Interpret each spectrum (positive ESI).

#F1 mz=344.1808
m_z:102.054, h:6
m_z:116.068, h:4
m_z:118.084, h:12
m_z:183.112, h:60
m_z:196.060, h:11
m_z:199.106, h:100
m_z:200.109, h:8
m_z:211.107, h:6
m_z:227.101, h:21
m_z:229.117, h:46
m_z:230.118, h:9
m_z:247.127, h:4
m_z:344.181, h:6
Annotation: Likely formula C15H25N3O6 ([M+H]+, ion C15H26N3O6+). (p = 0.95). It comes off at 0.8 min.
Ranked candidates for C15H25N3O6 [M+H]+: Pro-Glu-Val, CC(C)C(NC(=O)C(CCC(=O)O)NC(=O)C1CCCN1)C(=O)O, p=0.20; other, p=0.80
Assigned peaks: 344.181 precursor; 247.127 C10H19N2O5+ (C5H7NO lost); 229.117 C10H17N2O4+; 227.101 C10H15N2O4+; 211.107 C10H15N2O3+; 199.106 C9H15N2O3+; 196.060 C9H10NO4+; 183.112 C9H15N2O2+; 118.084 C5H12NO2+; 102.054 C4H8NO2+

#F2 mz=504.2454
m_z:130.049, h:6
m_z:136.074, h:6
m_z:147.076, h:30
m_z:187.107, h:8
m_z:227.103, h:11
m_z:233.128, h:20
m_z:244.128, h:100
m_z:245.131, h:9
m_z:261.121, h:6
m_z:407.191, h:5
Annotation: Likely formula C24H33N5O7 ([M+H]+, ion C24H34N5O7+). Class: Polypeptides. (p = 0.98). It comes off at 1.0 min.
Ranked candidates for C24H33N5O7 [M+H]+: NC(=O)CCC(NC(=O)C1CCCN1C(=O)C(Cc1ccc(O)cc1)NC(=O)C1CCCN1)C(=O)O (in silico), p=0.23; other, p=0.77
Assigned peaks: 407.191 C19H27N4O6+ (C5H7NO lost); 261.121 C14H17N2O3+; 244.128 C10H18N3O4+; 233.128 C13H17N2O2+; 187.107 C8H15N2O3+; 147.076 C5H11N2O3+; 136.074 C8H10NO+; 130.049 C5H8NO3+

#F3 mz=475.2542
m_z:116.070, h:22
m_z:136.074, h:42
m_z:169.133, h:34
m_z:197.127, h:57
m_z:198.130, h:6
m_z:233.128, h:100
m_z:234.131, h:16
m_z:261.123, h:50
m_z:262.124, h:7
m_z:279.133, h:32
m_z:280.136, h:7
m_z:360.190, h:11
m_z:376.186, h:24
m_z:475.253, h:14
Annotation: Likely formula C24H34N4O6 ([M+H]+, ion C24H35N4O6+). Class: Polypeptides. (p = 0.97). It comes off at 3.2 min.
Ranked candidates for C24H34N4O6 [M+H]+: CC(C)C(N)C(=O)N1CCCC1C(=O)NC(Cc1ccc(O)cc1)C(=O)N1CCCC1C(=O)O (in silico), p=0.23; other, p=0.77
Assigned peaks: 475.253 precursor; 376.186 C19H26N3O5+ (C5H9NO lost); 360.190 C19H26N3O4+; 279.133 C14H19N2O4+; 233.128 C13H17N2O2+; 197.127 C10H17N2O2+; 169.133 C9H17N2O+; 136.074 C8H10NO+; 116.070 C5H10NO2+

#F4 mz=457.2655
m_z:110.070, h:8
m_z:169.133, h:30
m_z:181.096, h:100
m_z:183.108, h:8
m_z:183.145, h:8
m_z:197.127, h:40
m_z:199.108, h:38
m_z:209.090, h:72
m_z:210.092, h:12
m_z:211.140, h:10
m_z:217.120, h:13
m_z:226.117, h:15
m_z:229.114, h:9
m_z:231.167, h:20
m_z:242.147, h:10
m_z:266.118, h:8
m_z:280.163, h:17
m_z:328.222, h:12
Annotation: Likely formula C21H36N4O7 ([M+H]+, ion C21H37N4O7+). Class: Polypeptides. (p = 0.96). It comes off at 3.2 min.
Ranked candidates for C21H36N4O7 [M+H]+: CC(C)CC(NC(=O)C(NC(=O)C1CCCN1C(=O)C(N)CCC(=O)O)C(C)C)C(=O)O (in silico), p=0.07; CCC(C)C(NC(=O)C(NC(=O)C1CCCN1C(=O)C(N)CCC(=O)O)C(C)C)C(=O)O (in silico), p=0.04; other, p=0.89
Assigned peaks: 328.222 C16H30N3O4+; 280.163 C14H22N3O3+; 242.147 C11H20N3O3+; 231.167 C11H23N2O3+; 229.114 C5H17N4O6+; 226.117 C10H16N3O3+; 217.120 C14H17O2+; 211.140 C6H19N4O4+; 209.090 C10H13N2O3+; 197.127 C10H17N2O2+; 183.108 C4H15N4O4+; 181.096 C9H13N2O2+; 169.133 C9H17N2O+; 110.070 C5H8N3+

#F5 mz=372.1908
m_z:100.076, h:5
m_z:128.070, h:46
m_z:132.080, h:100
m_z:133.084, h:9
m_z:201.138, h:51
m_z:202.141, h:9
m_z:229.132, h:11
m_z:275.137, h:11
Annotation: Likely formula C20H25N3O4 ([M+H]+, ion C20H26N3O4+). Class: Carboxylic acids and derivatives. (p = 0.94). It comes off at 3.7 min.
Assigned peaks: 275.137 C15H19N2O3+ (C5H7NO lost); 229.132 C14H17N2O+; 201.138 C13H17N2+; 132.080 C9H10N+; 128.070 C6H10NO2+; 100.076 C5H10NO+

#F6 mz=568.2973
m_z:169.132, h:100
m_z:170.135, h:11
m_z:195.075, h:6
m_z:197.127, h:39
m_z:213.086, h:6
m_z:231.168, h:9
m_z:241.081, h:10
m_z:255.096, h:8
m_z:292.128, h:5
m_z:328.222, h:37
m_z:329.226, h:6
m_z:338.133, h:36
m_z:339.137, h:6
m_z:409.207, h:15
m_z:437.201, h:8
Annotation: Likely formula C26H41N5O9 ([M+H]+, ion C26H42N5O9+). Class: Polypeptides. (p = 0.97). It comes off at 3.9 min.
Ranked candidates for C26H41N5O9 [M+H]+: CC(C)CC(NC(=O)C(NC(=O)C1CCCN1C(=O)C(CCC(=O)O)NC(=O)C1CCC(=O)N1)C(C)C)C(=O)O (in silico), p=0.08; CCC(C)C(NC(=O)C(NC(=O)C1CCCN1C(=O)C(CCC(=O)O)NC(=O)C1CCC(=O)N1)C(C)C)C(=O)O (in silico), p=0.03; other, p=0.89
Assigned peaks: 338.133 C15H20N3O6+; 292.128 C14H18N3O4+; 255.096 C11H15N2O5+; 241.081 C10H13N2O5+; 231.168 C11H23N2O3+; 213.086 C9H13N2O4+; 197.127 C10H17N2O2+; 195.075 C9H11N2O3+; 169.132 C9H17N2O+

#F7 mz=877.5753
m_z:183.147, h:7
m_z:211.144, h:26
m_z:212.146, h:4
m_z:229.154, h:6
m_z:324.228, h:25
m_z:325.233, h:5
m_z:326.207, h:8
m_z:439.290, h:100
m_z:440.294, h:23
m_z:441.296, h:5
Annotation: Ion formula C44H77N8O10+; adduct and structure open. Class: Polypeptides. (p = 0.92). It comes off at 3.9 min.
Assigned peaks: 229.154 C11H21N2O3+; 211.144 C11H19N2O2+; 183.147 C10H19N2O+

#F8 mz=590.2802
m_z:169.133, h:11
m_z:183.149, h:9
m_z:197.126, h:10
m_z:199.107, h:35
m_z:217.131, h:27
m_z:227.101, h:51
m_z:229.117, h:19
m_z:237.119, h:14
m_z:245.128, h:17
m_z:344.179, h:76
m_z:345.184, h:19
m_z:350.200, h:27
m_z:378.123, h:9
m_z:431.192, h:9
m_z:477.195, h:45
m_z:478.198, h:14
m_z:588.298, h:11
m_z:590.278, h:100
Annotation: Likely formula C26H41N5O9 ([M+Na]+, ion C26H41N5NaO9+). Class: Polypeptides. This ion alone may not settle the call. (p = 0.92). It comes off at 4.0 min.
Assigned peaks: 590.278 precursor; 183.149 C10H19N2O+; 169.133 C9H17N2O+

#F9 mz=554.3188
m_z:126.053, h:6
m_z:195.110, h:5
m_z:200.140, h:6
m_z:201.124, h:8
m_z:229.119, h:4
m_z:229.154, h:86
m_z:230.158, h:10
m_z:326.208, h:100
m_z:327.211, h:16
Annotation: Likely formula C26H43N5O8 ([M+H]+, ion C26H44N5O8+). Class: Polypeptides. (p = 0.91). It comes off at 4.1 min.
Ranked candidates for C26H43N5O8 [M+H]+: CCC(C)C(NC(=O)C1CCCN1C(=O)C1CCCN1C(=O)C(NC(=O)C(N)CC(=O)O)C(C)CC)C(=O)O (in silico), p=0.08; CCC(C)C(NC(=O)C(N)CC(=O)O)C(=O)N1CCCC1C(=O)N1CCCC1C(=O)NC(CC(C)C)C(=O)O (in silico), p=0.03; other, p=0.89
Assigned peaks: 229.154 C11H21N2O3+; 126.053 C6H8NO2+

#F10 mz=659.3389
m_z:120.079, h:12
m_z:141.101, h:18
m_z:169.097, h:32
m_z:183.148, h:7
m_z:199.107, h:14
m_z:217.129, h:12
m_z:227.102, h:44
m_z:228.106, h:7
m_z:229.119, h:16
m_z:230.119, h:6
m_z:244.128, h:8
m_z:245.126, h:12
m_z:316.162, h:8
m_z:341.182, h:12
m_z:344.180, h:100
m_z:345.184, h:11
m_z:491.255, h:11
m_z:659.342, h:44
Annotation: Likely formula C32H46N6O9 ([M+H]+, ion C32H47N6O9+). Class: Carboxylic acids and derivatives. (p = 0.97). It comes off at 4.2 min.
Ranked candidates for C32H46N6O9 [M+H]+: CC(N)C(=O)N1CCCC1C(=O)NC(Cc1ccccc1)C(=O)N1CCCC1C(=O)NC(CCC(=O)O)C(=O)NC(C(=O)O)C(C)C (in silico), p=0.23; other, p=0.77
Assigned peaks: 659.342 precursor; 491.255 C23H35N6O6+; 344.180 C15H26N3O6+; 245.126 C14H17N2O2+; 244.128 C10H18N3O4+; 199.107 C9H15N2O3+; 183.148 C10H19N2O+; 169.097 C8H13N2O2+; 141.101 C7H13N2O+; 120.079 C8H10N+

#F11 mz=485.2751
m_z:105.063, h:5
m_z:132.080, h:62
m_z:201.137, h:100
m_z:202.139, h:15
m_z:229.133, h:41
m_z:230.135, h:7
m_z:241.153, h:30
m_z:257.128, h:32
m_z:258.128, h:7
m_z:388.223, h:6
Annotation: Likely formula C26H36N4O5 ([M+H]+, ion C26H37N4O5+). Class: Carboxylic acids and derivatives. (p = 0.92). It comes off at 4.6 min.
Assigned peaks: 257.128 C15H17N2O2+; 241.153 C12H21N2O3+; 229.133 C14H17N2O+; 201.137 C13H17N2+; 132.080 C9H10N+

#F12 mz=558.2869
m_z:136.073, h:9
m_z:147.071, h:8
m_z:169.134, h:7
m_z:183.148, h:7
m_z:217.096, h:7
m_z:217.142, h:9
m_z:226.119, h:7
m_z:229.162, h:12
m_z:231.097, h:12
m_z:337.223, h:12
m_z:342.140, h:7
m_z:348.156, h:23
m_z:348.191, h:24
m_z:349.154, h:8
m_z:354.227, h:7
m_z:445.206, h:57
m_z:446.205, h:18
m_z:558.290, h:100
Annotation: Likely formula C26H41N5O7 ([M+Na]+, ion C26H41N5NaO7+). Class: Polypeptides. This ion alone may not settle the call. (p = 0.91). It comes off at 4.8 min.
Assigned peaks: 558.290 precursor; 183.148 C10H19N2O+

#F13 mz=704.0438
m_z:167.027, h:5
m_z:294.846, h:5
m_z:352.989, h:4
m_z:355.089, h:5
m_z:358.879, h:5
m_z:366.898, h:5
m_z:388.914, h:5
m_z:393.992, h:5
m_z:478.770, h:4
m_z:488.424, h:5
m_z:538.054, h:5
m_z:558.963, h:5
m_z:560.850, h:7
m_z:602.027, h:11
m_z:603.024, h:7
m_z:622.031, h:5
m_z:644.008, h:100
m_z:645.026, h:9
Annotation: Precursor ion composition C25H29BrFKNO14+; no structure assigned. It comes off at 9.0 min.
Assigned peaks: 603.024 C22H26BrFKO11+

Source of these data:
Source: Staphylococcus aureus
Instrument: impact
Study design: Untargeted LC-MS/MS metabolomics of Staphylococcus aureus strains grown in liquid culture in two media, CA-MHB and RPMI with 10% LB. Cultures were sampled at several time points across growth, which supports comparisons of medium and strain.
Time: 3.0 h
Method: positive polarity, MS2
Strain: LAC
Medium: RPMI + 10% LB
Study: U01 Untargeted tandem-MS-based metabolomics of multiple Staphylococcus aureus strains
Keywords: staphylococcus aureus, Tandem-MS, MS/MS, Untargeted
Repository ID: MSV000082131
